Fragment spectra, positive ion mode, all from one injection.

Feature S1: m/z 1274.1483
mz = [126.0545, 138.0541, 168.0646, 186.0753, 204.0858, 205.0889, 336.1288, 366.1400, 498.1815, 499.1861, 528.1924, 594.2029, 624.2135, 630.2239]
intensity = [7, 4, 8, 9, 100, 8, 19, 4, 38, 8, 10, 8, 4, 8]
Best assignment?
No confident match or formula. RT 478 s.

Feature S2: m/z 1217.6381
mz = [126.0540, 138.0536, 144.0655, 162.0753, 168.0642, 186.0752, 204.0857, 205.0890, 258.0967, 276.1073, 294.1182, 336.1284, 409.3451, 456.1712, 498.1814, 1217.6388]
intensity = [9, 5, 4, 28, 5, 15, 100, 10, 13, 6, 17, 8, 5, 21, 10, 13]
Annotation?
Peaks explained: 294.1182 C11H20NO8+, 204.0857 C8H14NO5+, 162.0753 C6H12NO4+. Level 4: C59H96N2O24 | [M+H]+. RT 478 s.

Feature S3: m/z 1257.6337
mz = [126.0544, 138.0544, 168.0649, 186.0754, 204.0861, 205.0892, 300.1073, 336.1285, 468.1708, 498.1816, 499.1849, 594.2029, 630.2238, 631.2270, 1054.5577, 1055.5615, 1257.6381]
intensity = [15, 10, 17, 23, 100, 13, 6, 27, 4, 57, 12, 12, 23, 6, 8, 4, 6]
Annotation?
Main product ions: 336.1285 C13H22NO9+, 204.0861 C8H14NO5+, 186.0754 C8H12NO4+. Sarasinoside B2/B3, C61H96N2O25, [M+H]+, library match (level 2). SMILES CC(=O)NC1C(OC2COC(OC3CCC4(C)C5=CCC6(C)C(CCC6C(C)CC(=O)C=C(C)C)C5=CCC4C3(C)C)C(OC3OC(COC4OCC(O)C(O)C4OC4OC(CO)C(O)C(O)C4O)C(O)C(O)C3NC(C)=O)C2O)OC(CO)C(O)C1O Isomers are not excluded. (Steroids and steroid derivatives). RT 479 s.

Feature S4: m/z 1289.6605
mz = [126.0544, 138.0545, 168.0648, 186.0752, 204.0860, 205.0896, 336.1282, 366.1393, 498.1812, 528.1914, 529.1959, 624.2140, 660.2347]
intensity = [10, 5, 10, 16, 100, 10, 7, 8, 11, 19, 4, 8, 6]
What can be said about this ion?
Marker ions: 204.0860 HexNAc oxonium. C62H100N2O26, seen as [M+H]+. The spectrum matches Sarasinoside A1, CC(=O)NC1C(OC2COC(OC3CCC4(C)C5=C(CCC4C3(C)C)C3CCC(C(C)CC(=O)C=C(C)C)C3(C)CC5)C(OC3OC(COC4OC(CO)C(O)C(O)C4OC4OC(CO)C(O)C(O)C4O)C(O)C(O)C3NC(C)=O)C2O)OC(CO)C(O)C1O (MSI level 2). A positional isomer or stereoisomer could give the same spectrum. RT 479 s.

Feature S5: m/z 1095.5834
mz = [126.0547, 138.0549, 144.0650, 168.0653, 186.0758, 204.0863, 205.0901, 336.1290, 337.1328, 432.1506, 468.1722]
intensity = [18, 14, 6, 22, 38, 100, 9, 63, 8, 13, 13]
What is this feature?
Peaks explained: 336.1290 C13H22NO9+, 204.0863 C8H14NO5+, 186.0758 C8H12NO4+. Level 3: related to the [M]+ ion of Sarasinoside C1, CC(=O)NC1C(OC2C(OC3CCC4(C)C5=C(CCC4C3(C)C)C3CCC(C(C)CC(=O)C=C(C)C)C3(C)CC5)OCC(OC3OC(CO)C(O)C(O)C3[NH2+]C(C)=O)C2O)OC(COC2OCC(O)C(O)C2O)C(O)C1O, with -H2 (-2.0157 Da). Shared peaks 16, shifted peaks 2. That gives C55H87N2O20+. RT 483 s.

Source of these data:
Source: Melophlus (sponge)
Sample: material: frozen sponge tissue; method: C18 reversed phase, positive ESI, Bruker ImpactII Qq-TOF; setting: Guam; extract: dichloromethane-methanol (1:1)
Study: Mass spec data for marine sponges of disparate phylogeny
Tags: Marine sponge, Natural products
Accession: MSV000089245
